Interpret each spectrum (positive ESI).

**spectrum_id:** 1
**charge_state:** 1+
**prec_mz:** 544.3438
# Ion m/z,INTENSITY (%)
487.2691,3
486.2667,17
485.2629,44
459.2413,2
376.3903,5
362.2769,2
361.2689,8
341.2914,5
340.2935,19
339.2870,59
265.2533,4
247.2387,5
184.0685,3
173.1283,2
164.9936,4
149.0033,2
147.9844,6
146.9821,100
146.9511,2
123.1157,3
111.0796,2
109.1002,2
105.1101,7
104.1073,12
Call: Ion C26H52NNaO7P+, likely [M+Na]+ of C26H52NO7P; structure open. Likely class: Glycerophospholipids. (p = 0.95). RT 32.7 min.
Peak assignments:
- m/z 485.2629 C23H43NaO7P+
- m/z 376.3903 C24H51NNa+
- m/z 265.2533 C18H33O+
- m/z 104.1073 C5H14NO+

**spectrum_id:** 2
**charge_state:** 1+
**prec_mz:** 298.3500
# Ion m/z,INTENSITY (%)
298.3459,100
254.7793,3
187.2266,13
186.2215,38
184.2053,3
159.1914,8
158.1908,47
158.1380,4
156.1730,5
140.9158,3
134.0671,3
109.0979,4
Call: The ion is C20H44N+. Likely class: Organonitrogen compounds. (p = 1.00). RT 27.2 min.
Peak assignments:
- m/z 298.3459 C20H44N+ (precursor)
- m/z 186.2215 C12H28N+
- m/z 184.2053 C12H26N+
- m/z 158.1908 C10H24N+
- m/z 156.1730 C10H22N+

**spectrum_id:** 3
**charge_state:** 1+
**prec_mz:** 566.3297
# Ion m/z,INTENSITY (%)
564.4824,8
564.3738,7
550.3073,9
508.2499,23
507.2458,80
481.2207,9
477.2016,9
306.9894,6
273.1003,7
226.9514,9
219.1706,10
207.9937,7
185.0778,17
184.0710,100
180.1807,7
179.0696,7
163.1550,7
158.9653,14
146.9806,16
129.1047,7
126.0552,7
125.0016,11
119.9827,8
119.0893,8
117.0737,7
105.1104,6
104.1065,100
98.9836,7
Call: The ion is C28H50NNaO7P+. Likely class: Glycerophospholipids. (p = 1.00). RT 30.8 min.
Peak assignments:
- m/z 507.2458 C25H41NaO7P+
- m/z 219.1706 C13H24NaO+
- m/z 185.0778 C7H14NaO4+
- m/z 179.0696 C10H11O3+
- m/z 146.9806 C2H5NaO4P+
- m/z 126.0552 C6H8NO2+
- m/z 119.9827 C2H3NO3P+
- m/z 104.1065 C5H14NO+

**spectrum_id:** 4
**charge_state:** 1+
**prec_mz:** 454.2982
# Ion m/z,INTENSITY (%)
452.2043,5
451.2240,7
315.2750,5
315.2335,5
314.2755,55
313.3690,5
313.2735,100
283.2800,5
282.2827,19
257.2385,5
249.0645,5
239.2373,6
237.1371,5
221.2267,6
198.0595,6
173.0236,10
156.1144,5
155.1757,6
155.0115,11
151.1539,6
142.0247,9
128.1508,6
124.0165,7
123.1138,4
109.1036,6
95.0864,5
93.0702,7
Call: The ion is C21H45NO7P+. Likely class: Glycerophospholipids. (p = 1.00). RT 31.9 min.
Peak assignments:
- m/z 313.2735 C19H37O3+
- m/z 239.2373 C16H31O+
- m/z 221.2267 C16H29+
- m/z 142.0247 C2H9NO4P+
- m/z 95.0864 C7H11+
- m/z 93.0702 C7H9+

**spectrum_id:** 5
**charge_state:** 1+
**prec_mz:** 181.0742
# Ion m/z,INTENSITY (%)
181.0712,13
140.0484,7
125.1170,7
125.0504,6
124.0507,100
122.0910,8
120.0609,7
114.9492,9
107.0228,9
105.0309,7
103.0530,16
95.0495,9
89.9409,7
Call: Ion C7H9N4O2+, likely [M+H]+ of C7H8N4O2; structure open. (p = 0.93). RT 14.9 min.
Candidates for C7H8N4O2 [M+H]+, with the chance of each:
- Theophylline, Cn1c(=O)c2[nH]cnc2n(C)c1=O: 0.47
- Paraxanthine, Cn1c(O)nc2ncn(C)c2c1=O: 0.18
- 1,9-dimethyl-3H-purine-2,6-dione, Cn1c(=O)[nH]c2c(ncn2C)c1=O: 0.04
- not listed: 0.31
Peak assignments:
- m/z 181.0712 C7H9N4O2+ (precursor)
- m/z 124.0507 C5H6N3O+
- m/z 107.0228 C5H3N2O+

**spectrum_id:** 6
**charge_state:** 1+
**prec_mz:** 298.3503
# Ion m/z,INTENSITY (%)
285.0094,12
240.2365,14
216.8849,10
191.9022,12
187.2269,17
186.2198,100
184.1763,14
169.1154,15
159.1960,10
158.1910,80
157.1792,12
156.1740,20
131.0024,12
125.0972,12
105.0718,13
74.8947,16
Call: The ion is C20H44N+. (p = 0.95). RT 27.2 min.
Peak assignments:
- m/z 186.2198 C12H28N+
- m/z 158.1910 C10H24N+
- m/z 156.1740 C10H22N+

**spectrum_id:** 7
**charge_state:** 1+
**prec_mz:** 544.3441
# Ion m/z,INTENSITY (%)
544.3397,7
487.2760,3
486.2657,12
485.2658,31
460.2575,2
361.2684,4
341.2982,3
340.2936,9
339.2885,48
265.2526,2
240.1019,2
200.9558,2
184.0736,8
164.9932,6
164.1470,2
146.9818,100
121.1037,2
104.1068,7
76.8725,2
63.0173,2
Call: Ion C26H52NNaO7P+, likely [M+Na]+ of C26H52NO7P; structure open. Likely class: Glycerophospholipids. (p = 0.95). RT 32.6 min.
Peak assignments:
- m/z 544.3397 C26H52NNaO7P+ (precursor)
- m/z 485.2658 C23H43NaO7P+
- m/z 104.1068 C5H14NO+

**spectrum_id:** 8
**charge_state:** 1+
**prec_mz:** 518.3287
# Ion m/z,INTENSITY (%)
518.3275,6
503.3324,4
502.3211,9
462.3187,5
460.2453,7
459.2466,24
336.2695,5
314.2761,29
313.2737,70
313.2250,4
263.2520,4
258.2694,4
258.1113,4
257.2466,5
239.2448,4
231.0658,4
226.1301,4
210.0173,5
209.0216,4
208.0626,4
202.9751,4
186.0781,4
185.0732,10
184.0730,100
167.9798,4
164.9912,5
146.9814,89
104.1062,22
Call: The ion is C24H50NNaO7P+. Likely class: Glycerophospholipids. (p = 1.00). RT 31.5 min.
Peak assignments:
- m/z 460.2453 C20H40NNaO7P+
- m/z 459.2466 C21H41NaO7P+
- m/z 313.2737 C19H37O3+
- m/z 257.2466 C16H33O2+
- m/z 164.9912 C2H7NaO5P+
- m/z 146.9814 C2H5NaO4P+
- m/z 104.1062 C5H14NO+

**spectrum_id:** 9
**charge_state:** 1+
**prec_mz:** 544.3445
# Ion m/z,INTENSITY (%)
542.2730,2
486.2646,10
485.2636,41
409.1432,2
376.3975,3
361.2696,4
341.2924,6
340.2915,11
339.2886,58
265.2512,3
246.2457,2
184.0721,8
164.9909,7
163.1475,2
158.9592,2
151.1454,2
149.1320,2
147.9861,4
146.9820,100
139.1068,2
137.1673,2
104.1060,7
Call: Ion C26H52NNaO7P+, likely [M+Na]+ of C26H52NO7P; structure open. Likely class: Glycerophospholipids. (p = 0.95). RT 32.6 min.
Peak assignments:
- m/z 485.2636 C23H43NaO7P+
- m/z 164.9909 C2H7NaO5P+
- m/z 104.1060 C5H14NO+

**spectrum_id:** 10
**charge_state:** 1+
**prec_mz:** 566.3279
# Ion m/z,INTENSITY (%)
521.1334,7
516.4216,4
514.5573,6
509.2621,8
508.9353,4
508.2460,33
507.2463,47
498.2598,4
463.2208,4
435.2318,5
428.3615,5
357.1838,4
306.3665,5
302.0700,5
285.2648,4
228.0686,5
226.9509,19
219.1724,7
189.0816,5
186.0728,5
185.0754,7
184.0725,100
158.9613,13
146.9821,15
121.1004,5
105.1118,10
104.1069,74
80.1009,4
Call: The ion is C28H50NNaO7P+. Likely class: Glycerophospholipids. (p = 1.00). RT 30.8 min.
Peak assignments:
- m/z 509.2621 C25H43NaO7P+
- m/z 508.2460 C24H40NNaO7P+
- m/z 507.2463 C25H41NaO7P+
- m/z 463.2208 C23H37NaO6P+
- m/z 186.0728 C6H13NNaO4+
- m/z 121.1004 C9H13+
- m/z 104.1069 C5H14NO+

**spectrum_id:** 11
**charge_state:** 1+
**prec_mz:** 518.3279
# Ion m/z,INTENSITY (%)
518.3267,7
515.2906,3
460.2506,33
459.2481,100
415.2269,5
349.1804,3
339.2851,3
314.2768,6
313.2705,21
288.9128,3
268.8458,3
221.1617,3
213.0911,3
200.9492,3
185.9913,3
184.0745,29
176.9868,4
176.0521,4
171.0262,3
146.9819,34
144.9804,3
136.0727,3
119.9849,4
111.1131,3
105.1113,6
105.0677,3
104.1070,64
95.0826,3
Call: Lipid LPC 16:0 (C24H50NO7P, [M+Na]+); chains and positions are not fixed. (p = 0.94). RT 32.0 min.
Peak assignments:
- m/z 459.2481 C21H41NaO7P+
- m/z 313.2705 C19H37O3+
- m/z 119.9849 C2H3NO3P+
- m/z 104.1070 C5H14NO+

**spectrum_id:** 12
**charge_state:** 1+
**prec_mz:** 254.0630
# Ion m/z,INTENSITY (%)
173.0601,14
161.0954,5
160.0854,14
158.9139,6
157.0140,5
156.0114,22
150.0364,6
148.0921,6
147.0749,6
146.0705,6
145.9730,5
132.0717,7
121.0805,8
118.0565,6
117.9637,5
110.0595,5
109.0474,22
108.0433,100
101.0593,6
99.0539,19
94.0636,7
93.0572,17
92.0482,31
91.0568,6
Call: Ion C10H12N3O3S+, likely [M+H]+ of C10H11N3O3S; structure open. Likely class: Benzene and substituted derivatives. (p = 0.92). RT 19.9 min.
Peak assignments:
- m/z 160.0854 C9H10N3+
- m/z 156.0114 C6H6NO2S+
- m/z 150.0364 C8H8NS+
- m/z 146.0705 C8H8N3+
- m/z 110.0595 C6H8NO+
- m/z 108.0433 C6H6NO+
- m/z 99.0539 C4H7N2O+
- m/z 94.0636 C6H8N+
- m/z 92.0482 C6H6N+

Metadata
Organism or sample type: Homo sapiens
MS platform: maXis
Material: sputum
Clinical group: cystic fibrosis
Method: maXis instrument, HPLC
Project: CF sputum HPLC CF v non-CF maxis
Tags: Cystic Fibrosis
